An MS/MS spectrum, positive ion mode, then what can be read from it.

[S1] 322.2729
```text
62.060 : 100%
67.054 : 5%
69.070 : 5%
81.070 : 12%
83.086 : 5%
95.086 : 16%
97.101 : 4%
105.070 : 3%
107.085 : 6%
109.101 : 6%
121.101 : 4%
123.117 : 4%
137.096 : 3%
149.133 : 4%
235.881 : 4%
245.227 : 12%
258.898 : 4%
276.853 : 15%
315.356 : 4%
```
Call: N-acylethanolamine; NAE 18:3; C20H35NO2; [M+H]+. RT = 441 s

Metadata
Species: Elephas maximus
Mass spectrometer: Q Exactive
Extract: 50% methanol
Material: feces
Method: LC-MS/MS, Q Exactive, DDA
Dataset: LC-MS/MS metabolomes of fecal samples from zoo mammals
